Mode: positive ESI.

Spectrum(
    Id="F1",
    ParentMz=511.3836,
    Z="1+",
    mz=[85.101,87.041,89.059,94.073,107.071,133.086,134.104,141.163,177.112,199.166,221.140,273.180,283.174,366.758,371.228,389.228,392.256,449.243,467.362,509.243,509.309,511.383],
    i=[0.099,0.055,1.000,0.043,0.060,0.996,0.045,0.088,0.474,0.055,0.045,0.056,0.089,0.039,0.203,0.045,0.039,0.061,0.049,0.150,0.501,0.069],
    label=["C6H13+","","C4H9O2+","","","C6H13O3+","","C10H21+","C8H17O4+","","","","C12H27O7+","","C16H35O9+ (C10H20 lost)","","","","","","","C26H55O9+ precursor"]
)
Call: Ion C26H55O9+, likely [M+H]+ of C26H54O9; structure open. Likely class: Organooxygen compounds. Estimated probability 0.93. Retention 4.0 min.
Candidates for C26H54O9 [M+H]+, with the chance of each: 0.30 CCCCCCCCCCOCCOCCOCCOCCOCCOCCOCCOCCO; 0.04 CC(C)CCCCCCCOCCOCCOCCOCCOCCOCCOCCOCCO; 0.04 CCCCCC(CCC)COCCOCCOCCOCCOCCOCCOCCOCCO; 0.62 none of these

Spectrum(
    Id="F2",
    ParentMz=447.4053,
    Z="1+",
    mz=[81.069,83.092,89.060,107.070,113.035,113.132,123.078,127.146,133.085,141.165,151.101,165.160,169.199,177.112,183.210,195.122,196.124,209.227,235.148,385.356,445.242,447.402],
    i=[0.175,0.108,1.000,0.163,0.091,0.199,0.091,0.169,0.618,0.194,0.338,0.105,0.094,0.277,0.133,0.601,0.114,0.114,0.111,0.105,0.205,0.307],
    label=["C6H9+","","","C4H11O3+","","C8H17+","","","","","","","","","C13H27+","C8H19O5+","","C15H29+","","","","C26H55O5+ precursor"]
)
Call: Ion C26H55O5+, likely [M+H]+ of C26H54O5; structure open. Estimated probability 0.90. Retention 7.2 min.
Candidates for C26H54O5 [M+H]+, with the chance of each: 0.49 2-[2-[2-(2-octadecoxyethoxy)ethoxy]ethoxy]ethanol, CCCCCCCCCCCCCCCCCCOCCOCCOCCOCCO; 0.51 none of these

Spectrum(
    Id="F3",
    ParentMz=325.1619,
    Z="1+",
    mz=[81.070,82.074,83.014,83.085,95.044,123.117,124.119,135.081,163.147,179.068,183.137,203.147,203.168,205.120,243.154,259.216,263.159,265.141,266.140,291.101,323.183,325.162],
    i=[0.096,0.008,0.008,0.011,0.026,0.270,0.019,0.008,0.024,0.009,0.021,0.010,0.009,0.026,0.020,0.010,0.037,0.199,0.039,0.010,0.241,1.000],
    label=["C6H9+","","","","","C9H15+","","","C12H19+ (C3H7NaO6 lost)","","","","","C11H18NaO2+ (C4H8O4 lost)","","","","C13H22NaO4+ (C2H4O2 lost)","","","","C15H26NaO6+ precursor"]
)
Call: Ion C15H26NaO6+, likely [M+Na]+ of C15H26O6; structure open. Estimated probability 0.97. Retention 3.4 min.
Candidates for C15H26O6 [M+Na]+, with the chance of each: 0.08 2,2-bis(acetyloxymethyl)heptyl acetate, CCCCCC(COC(C)=O)(COC(C)=O)COC(C)=O; 0.08 (3,6-diacetyloxy-2,4-dimethylheptyl) acetate, CC(=O)OCC(C)C(OC(C)=O)C(C)CC(C)OC(C)=O; 0.84 none of these

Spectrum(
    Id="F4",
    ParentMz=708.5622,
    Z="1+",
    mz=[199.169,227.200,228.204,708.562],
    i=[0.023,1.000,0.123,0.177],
    label=["","C14H27O2+","","C38H78NO10+ precursor"]
)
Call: Ion C38H78NO10+, likely [M+NH4]+ of C38H74O10; structure open. Likely class: Glycerolipids. Estimated probability 0.95. Retention 7.6 min.
Candidates for C38H74O10 [M+NH4]+, with the chance of each: 0.48 CCCCCCCCCCCC(=O)OCCOCCOCCOCCOCCOCCOCCOC(=O)CCCCCCCCCCC; 0.52 none of these

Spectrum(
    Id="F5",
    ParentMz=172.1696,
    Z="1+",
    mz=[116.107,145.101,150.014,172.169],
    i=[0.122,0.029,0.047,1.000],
    label=["C6H14NO+ (C4H8 lost)","","","C10H22NO+ precursor"]
)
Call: Ion C10H22NO+, likely [M+H]+ of C10H21NO; structure open. Estimated probability 0.91. Retention 3.5 min.

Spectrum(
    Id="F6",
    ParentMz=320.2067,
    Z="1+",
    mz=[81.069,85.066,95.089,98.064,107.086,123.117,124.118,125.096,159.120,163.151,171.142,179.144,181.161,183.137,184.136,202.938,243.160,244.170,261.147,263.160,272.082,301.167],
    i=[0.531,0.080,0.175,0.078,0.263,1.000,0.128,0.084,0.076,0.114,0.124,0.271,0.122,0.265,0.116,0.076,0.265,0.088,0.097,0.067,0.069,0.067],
    label=["C6H9+","C5H9O+","","","C8H11+","C9H15+ (C6H15NO6 lost)","","C8H13O+ (C7H17NO5 lost)","","","","C12H19O+ (C3H11NO5 lost)","","C11H19O2+ (C4H11NO4 lost)","","","C13H23O4+ (C2H7NO2 lost)","","","","",""]
)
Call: Ion C15H30NO6+, likely [M+NH4]+ of C15H26O6; structure open. Estimated probability 0.94. Retention 3.4 min.

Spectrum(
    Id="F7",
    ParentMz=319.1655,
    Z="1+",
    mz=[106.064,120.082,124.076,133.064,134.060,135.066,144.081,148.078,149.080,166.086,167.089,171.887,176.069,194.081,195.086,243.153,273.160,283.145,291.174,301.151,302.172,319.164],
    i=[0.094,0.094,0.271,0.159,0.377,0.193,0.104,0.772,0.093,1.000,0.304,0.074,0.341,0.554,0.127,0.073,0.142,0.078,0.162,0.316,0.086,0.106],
    label=["C7H8N+","","C7H10NO+ (C10H13NO3 lost)","C9H9O+ (C8H14N2O3 lost)","C8H8NO+ (C9H15NO3 lost)","","C10H10N+ (C7H13NO4 lost)","","","C9H12NO2+ (C8H11NO2 lost)","","","","C10H12NO3+ (C7H11NO lost)","","","C16H21N2O2+ (CH2O2 lost)","C17H19N2O2+ (2 H2O lost)","","","","C17H23N2O4+ precursor"]
)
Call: Ion C17H23N2O4+, likely [M+H]+ of C17H22N2O4; structure open. Estimated probability 0.91. Retention 2.6 min.

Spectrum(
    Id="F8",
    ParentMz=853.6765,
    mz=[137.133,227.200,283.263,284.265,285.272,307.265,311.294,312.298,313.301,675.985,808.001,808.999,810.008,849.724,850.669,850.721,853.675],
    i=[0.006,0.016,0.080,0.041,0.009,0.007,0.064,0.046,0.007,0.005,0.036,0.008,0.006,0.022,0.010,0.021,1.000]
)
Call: Unknown. Retention 7.5 min.

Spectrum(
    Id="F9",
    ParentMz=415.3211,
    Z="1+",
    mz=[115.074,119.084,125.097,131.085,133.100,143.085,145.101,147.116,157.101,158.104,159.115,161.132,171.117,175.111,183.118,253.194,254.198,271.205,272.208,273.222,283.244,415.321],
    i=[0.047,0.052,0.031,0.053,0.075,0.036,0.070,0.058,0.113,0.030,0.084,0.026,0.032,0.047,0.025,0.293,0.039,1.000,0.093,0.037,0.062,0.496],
    label=["","","","C10H11+","C10H13+","C11H11+","C11H13+","","C12H13+","","","C12H17+","C13H15+","C12H15O+","C14H15+","C19H25+ (C8H18O3 lost)","","C19H27O+ (C8H16O2 lost)","","","","C27H43O3+ precursor"]
)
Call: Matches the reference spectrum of diosgenin. Formula C27H42O3, ion [M+H]+, structure C1C2OC3(CCC(C)CO3)C(C)C2C2(C)CCC3C(CC=C4CC(O)CCC43C)C12. (Prenol lipids). Retention 6.6 min.

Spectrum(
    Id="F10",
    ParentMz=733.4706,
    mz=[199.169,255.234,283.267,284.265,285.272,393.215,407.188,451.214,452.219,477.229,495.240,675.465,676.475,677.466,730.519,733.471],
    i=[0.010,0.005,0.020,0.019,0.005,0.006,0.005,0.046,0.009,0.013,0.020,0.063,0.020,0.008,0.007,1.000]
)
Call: Unassigned. Retention 5.6 min.

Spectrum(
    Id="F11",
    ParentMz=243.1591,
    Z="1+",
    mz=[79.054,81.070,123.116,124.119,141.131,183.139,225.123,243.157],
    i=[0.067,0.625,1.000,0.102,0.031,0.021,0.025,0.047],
    label=["C6H7+ (C7H16O4 lost)","C6H9+ (C7H14O4 lost)","C9H15+ (C4H8O4 lost)","","","","","C13H23O4+ precursor"]
)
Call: Ion C13H23O4+, likely [M+H]+ of C13H22O4; structure open. Estimated probability 0.93. Retention 3.4 min.

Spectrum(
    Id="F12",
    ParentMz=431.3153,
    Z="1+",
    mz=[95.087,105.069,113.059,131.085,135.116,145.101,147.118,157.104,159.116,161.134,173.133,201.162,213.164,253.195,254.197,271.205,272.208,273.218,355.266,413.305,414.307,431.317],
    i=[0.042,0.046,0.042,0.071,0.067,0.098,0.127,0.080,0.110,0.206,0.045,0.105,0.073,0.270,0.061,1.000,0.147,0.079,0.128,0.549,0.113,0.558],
    label=["","C8H9+","C6H9O2+","C10H11+","C10H15+","C11H13+","","","C12H15+","","C13H17+","C15H21+","C16H21+","C19H25+ (C8H18O4 lost)","","C19H27O+ (C8H16O3 lost)","","","","C27H41O3+ (H2O lost)","","C27H43O4+ precursor"]
)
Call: Ion C27H43O4+, likely [M+H]+ of C27H42O4; structure open. Likely class: Steroids and steroid derivatives. Estimated probability 0.96. Retention 4.8 min.

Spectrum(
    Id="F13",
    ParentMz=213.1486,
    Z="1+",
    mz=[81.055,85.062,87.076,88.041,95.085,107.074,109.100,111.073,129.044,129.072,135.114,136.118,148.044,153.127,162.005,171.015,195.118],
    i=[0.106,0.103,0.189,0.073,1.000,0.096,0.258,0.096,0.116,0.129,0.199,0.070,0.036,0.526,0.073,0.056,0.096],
    label=["","","","","C7H11+ (C5H10O3 lost)","","C8H13+ (C4H8O3 lost)","","","","","","","C10H17O+ (C2H4O2 lost)","","",""]
)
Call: The ion is C12H21O3+. Estimated probability 0.98. Retention 3.0 min.
Candidates for C12H20O3 [M+H]+, with the chance of each: 0.09 CC(=O)OC1CC2(C)CCC1C(C)(C)O2; 0.09 2-Acetoxy-1,8-cineole, (+)-endo-, CC(=O)OC1CC2CCC1(C)OC2(C)C; 0.06 [(1R,3R)-3-acetyl-2,2,3-trimethylcyclopentyl] acetate, CC(=O)OC1CCC(C)(C(C)=O)C1(C)C; 0.76 none of these

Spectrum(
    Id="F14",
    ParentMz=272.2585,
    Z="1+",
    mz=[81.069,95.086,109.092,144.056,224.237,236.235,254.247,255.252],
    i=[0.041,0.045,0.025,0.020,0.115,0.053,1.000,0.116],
    label=["C6H9+ (C10H25NO2 lost)","C7H11+ (C9H23NO2 lost)","","","C15H30N+ (CH4O2 lost)","","C16H32NO+ (H2O lost)",""]
)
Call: Ion C16H34NO2+, likely [M+H]+ of C16H33NO2; structure open. Estimated probability 0.95. Retention 4.2 min.

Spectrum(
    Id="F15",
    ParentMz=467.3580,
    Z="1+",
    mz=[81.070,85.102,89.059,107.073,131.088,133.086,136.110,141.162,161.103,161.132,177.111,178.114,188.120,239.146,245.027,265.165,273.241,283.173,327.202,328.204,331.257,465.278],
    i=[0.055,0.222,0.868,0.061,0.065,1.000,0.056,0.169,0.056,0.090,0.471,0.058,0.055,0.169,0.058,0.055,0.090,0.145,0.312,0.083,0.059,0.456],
    label=["C6H9+","C6H13+","C4H9O2+","","","C6H13O3+","","","","C12H17+","","","","","","C12H25O6+","C16H33O3+ (C8H18O5 lost)","","C14H31O8+ (C10H20 lost)","","",""]
)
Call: The ion is C24H51O8+. This ion alone may not settle the call. Estimated probability 0.96. Retention 4.0 min.

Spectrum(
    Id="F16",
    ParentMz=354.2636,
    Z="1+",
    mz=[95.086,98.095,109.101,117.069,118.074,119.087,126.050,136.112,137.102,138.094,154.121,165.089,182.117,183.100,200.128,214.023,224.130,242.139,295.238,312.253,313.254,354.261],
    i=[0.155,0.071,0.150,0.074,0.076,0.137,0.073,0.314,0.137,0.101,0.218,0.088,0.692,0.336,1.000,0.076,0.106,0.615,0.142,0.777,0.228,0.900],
    label=["","","C8H13+","","","","","C9H14N+","","","","","C10H16NO2+ (C10H20O2 lost)","C10H15O3+ (C10H21NO lost)","C10H18NO3+ (C10H18O lost)","","","C12H20NO4+ (C8H16 lost)","","C18H34NO3+ (C2H2O lost)","","C20H36NO4+ precursor"]
)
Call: The ion is C20H36NO4+. Estimated probability 1.00. Retention 4.3 min.

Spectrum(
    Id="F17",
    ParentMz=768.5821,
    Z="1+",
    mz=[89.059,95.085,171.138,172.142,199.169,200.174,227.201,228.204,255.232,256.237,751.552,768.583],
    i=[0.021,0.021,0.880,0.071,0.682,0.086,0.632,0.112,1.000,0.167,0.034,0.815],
    label=["","","C10H19O2+","","C12H23O2+","","C14H27O2+","","C16H31O2+","","","C40H82NO12+ precursor"]
)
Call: Ion C40H82NO12+, likely [M+NH4]+ of C40H78O12; structure open. Likely class: Glycerolipids. Estimated probability 0.97. Retention 6.8 min.
Candidates for C40H78O12 [M+NH4]+, with the chance of each: 0.44 CCCCCCCCCCCC(=O)OCCOCCOCCOCCOCCOCCOCCOCCOCCOC(=O)CCCCCCCCC; 0.08 CCCCCCCCCCCCCC(=O)OCCOCCOCCOCCOCCOCCOCCOCCOCCOC(=O)CCCCCCC (in silico); 0.48 none of these

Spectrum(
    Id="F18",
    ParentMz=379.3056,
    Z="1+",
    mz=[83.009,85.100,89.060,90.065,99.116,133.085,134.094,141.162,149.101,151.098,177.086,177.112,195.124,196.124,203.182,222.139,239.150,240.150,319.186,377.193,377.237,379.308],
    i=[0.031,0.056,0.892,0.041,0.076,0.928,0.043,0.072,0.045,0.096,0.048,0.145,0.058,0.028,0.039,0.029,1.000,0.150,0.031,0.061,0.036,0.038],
    label=["","C6H13+","C4H9O2+","","C7H15+","C6H13O3+","","","","","","C8H17O4+","","","","","C10H23O6+ (C10H20 lost)","","","","","C20H43O6+ precursor"]
)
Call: Ion C20H43O6+, likely [M+H]+ of C20H42O6; structure open. Likely class: Organooxygen compounds. Estimated probability 0.96. Retention 4.1 min.
Candidates for C20H42O6 [M+H]+, with the chance of each: 0.43 2-[2-[2-[2-(2-decoxyethoxy)ethoxy]ethoxy]ethoxy]ethanol, CCCCCCCCCCOCCOCCOCCOCCOCCO; 0.17 CCCCCCCCC(C)OCCOCCOCCOCCOCCO; 0.04 CCCCCCC(C)CCOCCOCCOCCOCCOCCO; 0.36 none of these

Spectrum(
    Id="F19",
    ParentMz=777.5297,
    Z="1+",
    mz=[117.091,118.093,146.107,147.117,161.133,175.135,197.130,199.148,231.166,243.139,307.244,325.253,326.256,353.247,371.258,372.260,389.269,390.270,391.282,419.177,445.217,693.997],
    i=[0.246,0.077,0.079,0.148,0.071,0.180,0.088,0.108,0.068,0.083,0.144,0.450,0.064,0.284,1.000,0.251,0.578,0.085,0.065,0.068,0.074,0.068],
    label=["C6H13O2+","","","C11H15+","C12H17+","","","C15H19+","","C16H19O2+","","C23H33O+","","C24H33O2+","C24H35O3+","","C24H37O4+","","C24H39O4+","","",""]
)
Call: The ion is C48H73O8+. Likely class: Steroids and steroid derivatives. Estimated probability 1.00. Retention 3.7 min.

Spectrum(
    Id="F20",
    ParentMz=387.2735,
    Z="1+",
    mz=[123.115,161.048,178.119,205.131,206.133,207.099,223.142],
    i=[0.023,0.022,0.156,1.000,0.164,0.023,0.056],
    label=["","","C9H17NNaO+","C10H18N2NaO+ (C10H18N2O lost)","","","C10H20N2NaO2+ (C10H16N2 lost)"]
)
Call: The ion is C20H36N4NaO2+. Estimated probability 0.98. Retention 1.5 min.

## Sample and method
Source: Homo sapiens
MS platform: maXis
Study design: Stool or swab samples from American Gut Project participants were compared by dietary plant diversity: people eating more than 30 types of plants per week versus fewer than 10. Untargeted LC-MS data were processed with MZmine for feature-based molecular networking.
Method: maXis QTOF LC-MS
Treatment: diet with fewer than 10 types of plants
Study: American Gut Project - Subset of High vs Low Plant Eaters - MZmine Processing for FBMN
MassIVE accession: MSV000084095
